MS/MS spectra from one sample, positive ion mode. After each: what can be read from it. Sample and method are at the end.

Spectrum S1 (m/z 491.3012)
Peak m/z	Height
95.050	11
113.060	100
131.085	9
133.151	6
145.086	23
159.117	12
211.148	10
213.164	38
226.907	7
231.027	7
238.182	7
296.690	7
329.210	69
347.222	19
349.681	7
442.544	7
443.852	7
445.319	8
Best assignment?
Composition C28H43O7+; not identified further. Estimated probability 1.00. Retention 5.0 min.
Candidates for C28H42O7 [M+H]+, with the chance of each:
COC1CC(OC2CCC3(C)C(=CCC4C3CCC3(C)C5C6COC43OC5CO6)C2)OC(C)C1O (0.17)
other (0.83)

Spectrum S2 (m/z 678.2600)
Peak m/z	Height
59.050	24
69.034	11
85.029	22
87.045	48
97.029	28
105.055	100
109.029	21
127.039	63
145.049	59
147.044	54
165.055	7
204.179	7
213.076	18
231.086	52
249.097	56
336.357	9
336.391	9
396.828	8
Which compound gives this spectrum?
Ion formula probably C29H44NO17+. Estimated probability 0.84. Retention 4.3 min.

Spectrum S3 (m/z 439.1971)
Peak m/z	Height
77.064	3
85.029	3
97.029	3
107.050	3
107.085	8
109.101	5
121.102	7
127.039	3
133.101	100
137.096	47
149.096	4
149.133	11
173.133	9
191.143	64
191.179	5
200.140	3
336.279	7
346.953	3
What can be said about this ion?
Composition C22H31O9+; not identified further. Estimated probability 0.94. Retention 5.0 min.

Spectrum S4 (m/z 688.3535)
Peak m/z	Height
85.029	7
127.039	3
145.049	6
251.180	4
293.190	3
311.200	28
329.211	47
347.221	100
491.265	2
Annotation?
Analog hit: Xysmalorin | CC12CCC(OC3OC(CO)C(O)C(O)C3OC3OC(CO)C(O)C(O)C3O)CC1=CCC1C2CCC2(C)C(C3=CC(=O)OC3)CCC12O | [M+NH4]+ | delta -26.0157 | -C2H2. That gives C33H50O14 ([M+NH4]+). Treat the relationship as a lead only. Retention 4.5 min.

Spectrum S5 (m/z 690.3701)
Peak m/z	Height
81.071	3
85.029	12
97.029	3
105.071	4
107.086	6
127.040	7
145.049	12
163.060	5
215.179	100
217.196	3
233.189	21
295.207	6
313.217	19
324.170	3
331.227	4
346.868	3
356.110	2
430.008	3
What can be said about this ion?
C33H56NO14+; most likely C33H52O14 as [M+NH4]+. No structure assigned. Estimated probability 0.99. Retention 4.8 min.

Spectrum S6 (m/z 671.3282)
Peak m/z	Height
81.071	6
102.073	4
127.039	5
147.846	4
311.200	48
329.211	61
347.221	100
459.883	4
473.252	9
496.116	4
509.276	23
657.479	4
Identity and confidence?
Composition C33H51O14+; not identified further. Likely class: Steroids and steroid derivatives. Estimated probability 0.93. Retention 4.3 min.

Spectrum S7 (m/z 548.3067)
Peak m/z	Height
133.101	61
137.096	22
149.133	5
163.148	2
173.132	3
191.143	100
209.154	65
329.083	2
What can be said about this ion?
C26H46NO11+; most likely C26H42O11 as [M+NH4]+. No structure assigned. Likely class: Fatty Acyls. Estimated probability 0.99. Retention 4.5 min.

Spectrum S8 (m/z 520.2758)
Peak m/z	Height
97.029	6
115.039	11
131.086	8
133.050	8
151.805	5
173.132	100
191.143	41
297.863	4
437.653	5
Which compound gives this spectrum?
C24H42NO11+; most likely C24H38O11 as [M+NH4]+. No structure assigned. Estimated probability 0.97. Retention 4.4 min.

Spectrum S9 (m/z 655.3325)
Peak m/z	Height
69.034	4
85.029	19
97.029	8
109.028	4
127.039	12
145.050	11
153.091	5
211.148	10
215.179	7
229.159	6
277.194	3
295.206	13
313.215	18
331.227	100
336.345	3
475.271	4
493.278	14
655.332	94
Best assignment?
Composition C33H51O13+; not identified further. Estimated probability 0.97. Retention 4.5 min.

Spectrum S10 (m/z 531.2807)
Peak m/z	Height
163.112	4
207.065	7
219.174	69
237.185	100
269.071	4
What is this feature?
Composition C26H43O11+; not identified further. Estimated probability 0.93. Retention 4.8 min.

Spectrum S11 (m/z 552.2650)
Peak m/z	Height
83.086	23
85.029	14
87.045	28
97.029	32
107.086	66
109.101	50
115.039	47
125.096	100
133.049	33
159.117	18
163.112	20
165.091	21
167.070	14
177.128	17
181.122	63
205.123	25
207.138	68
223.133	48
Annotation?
C24H42NO13+; most likely C24H38O13 as [M+NH4]+. No structure assigned. Estimated probability 1.00. Retention 4.4 min.

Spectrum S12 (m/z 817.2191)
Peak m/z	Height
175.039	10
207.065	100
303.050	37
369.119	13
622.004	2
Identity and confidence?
Composition C38H41O20+; not identified further. Likely class: Flavonoids. Estimated probability 1.00. Retention 5.1 min.

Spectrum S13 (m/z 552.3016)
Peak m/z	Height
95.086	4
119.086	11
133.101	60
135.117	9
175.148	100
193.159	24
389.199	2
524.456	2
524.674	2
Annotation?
C25H46NO12+; most likely C25H42O12 as [M+NH4]+. No structure assigned. Likely class: Prenol lipids. Estimated probability 0.98. Retention 4.3 min.
Candidates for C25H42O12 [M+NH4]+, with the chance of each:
CC1=C(C=CC(C)OC2OC(CO)C(O)C(O)C2O)C(C)(C)CC(OC2OC(CO)C(O)C(O)C2O)C1 (0.23)
3-hydroxy-beta-ionol 3-[glucosyl-(1->6)-glucoside], CC1=C(C=CC(C)O)C(C)(C)CC(OC2OC(COC3OC(CO)C(O)C(O)C3O)C(O)C(O)C2O)C1 (0.06)
other (0.71)

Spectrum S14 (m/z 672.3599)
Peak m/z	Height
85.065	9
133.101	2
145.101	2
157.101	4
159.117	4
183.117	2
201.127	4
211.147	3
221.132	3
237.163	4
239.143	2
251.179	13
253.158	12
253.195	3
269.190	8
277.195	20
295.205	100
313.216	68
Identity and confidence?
C33H54NO13+; most likely C33H50O13 as [M+NH4]+. No structure assigned. Estimated probability 0.98. Retention 4.9 min.

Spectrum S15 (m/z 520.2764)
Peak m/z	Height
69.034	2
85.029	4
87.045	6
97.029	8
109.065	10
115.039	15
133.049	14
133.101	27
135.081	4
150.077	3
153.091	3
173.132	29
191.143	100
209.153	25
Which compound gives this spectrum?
Composition C24H42NO11+; not identified further. Estimated probability 0.99. Retention 4.7 min.

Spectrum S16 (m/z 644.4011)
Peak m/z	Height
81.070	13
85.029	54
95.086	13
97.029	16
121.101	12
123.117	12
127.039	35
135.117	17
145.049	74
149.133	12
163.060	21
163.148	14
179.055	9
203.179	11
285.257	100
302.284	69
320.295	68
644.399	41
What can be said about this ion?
Composition C33H58NO11+; not identified further. Likely class: Steroids and steroid derivatives. Estimated probability 0.96. Retention 4.7 min.

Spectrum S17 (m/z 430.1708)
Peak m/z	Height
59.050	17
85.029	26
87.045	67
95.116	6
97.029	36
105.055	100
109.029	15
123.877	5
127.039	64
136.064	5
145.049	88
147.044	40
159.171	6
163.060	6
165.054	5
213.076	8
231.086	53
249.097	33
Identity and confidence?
C19H28NO10+; most likely C19H24O10 as [M+NH4]+. No structure assigned. Likely class: Organooxygen compounds. Estimated probability 0.98. Retention 4.5 min.

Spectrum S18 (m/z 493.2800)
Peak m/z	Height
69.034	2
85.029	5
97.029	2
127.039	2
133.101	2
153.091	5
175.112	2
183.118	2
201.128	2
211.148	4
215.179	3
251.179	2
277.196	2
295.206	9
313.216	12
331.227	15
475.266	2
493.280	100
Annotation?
Composition C27H41O8+; not identified further. Likely class: Steroids and steroid derivatives. Estimated probability 0.94. Retention 4.9 min.

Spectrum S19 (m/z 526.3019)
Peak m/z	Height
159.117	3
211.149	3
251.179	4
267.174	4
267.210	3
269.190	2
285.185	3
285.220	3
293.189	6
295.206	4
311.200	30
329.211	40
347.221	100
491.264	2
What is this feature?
C27H44NO9+; most likely C27H40O9 as [M+NH4]+. No structure assigned. Estimated probability 0.97. Retention 4.9 min.

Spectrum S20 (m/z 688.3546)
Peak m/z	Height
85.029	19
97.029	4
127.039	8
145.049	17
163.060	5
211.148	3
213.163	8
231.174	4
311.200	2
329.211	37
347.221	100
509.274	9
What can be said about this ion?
Level 3: related to the [M+NH4]+ ion of Xysmalorin, CC12CCC(OC3OC(CO)C(O)C(O)C3OC3OC(CO)C(O)C(O)C3O)CC1=CCC1C2CCC2(C)C(C3=CC(=O)OC3)CCC12O, with -C2H2 (-26.0157 Da). Formula C33H50O14, [M+NH4]+. The formula is firmer than the structure. Retention 5.1 min.

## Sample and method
Organism: Pachypodium horombense
Instrument: Orbitrap Fusion
Sample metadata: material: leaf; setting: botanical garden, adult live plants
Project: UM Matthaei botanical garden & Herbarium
Keywords: Plant peptides
Accession: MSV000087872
